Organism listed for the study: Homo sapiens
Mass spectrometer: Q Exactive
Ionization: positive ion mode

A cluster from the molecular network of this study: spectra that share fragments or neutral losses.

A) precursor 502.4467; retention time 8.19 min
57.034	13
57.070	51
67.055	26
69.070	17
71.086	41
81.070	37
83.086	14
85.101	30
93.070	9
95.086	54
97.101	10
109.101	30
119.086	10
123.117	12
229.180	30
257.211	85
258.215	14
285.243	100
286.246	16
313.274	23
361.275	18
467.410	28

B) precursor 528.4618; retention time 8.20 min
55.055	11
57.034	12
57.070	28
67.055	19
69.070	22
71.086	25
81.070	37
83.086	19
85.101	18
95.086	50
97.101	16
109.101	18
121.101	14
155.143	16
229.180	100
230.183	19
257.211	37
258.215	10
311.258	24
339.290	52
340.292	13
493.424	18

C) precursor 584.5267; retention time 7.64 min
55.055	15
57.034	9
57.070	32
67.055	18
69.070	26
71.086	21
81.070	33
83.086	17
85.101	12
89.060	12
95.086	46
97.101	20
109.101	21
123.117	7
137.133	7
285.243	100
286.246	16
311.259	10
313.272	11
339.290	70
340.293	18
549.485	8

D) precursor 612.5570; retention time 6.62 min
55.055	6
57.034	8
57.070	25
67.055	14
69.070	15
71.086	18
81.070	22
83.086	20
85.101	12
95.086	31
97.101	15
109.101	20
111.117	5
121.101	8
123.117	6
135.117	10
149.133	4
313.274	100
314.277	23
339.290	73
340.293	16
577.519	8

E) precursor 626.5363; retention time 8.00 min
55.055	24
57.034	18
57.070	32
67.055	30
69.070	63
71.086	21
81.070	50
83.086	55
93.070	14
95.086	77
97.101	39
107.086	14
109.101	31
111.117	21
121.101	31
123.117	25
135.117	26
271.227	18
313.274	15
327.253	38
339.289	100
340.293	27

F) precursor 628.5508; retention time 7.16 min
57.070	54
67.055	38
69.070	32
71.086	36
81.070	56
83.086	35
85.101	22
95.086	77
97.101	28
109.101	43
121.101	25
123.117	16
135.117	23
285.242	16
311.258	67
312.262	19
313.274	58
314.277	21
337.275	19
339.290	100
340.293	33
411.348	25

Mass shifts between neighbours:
D = B +C6H12 (84.095)
D = C +C2H4 (28.030)
E = D +O -H2 (13.979)
F = D +O (15.994)
B = A +C2H2 (26.015)

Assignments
D: DG 16:0_18:1, C37H70O5, [M+NH4]+; diacylglycerol by its class-specific fragments.
B: Fragments are those of a diacylglycerol. Mass fits DG 28:1, C31H58O5, as [M+NH4]+. Only the total of carbons and double bonds is known.
C: Ion C35H70NO5+, likely [M+NH4]+ of C35H66O5; structure open. Class: Glycerolipids.
E: Tentative composition C37H72NO6+.
F: Level 3: TG 34:0 | C37H70O6 | [M+NH4]+. Sum composition; the individual chains are not resolved.
A: Fragments are those of a diacylglycerol. Mass fits DG 12:0_14:0, C29H56O5, as [M+NH4]+.
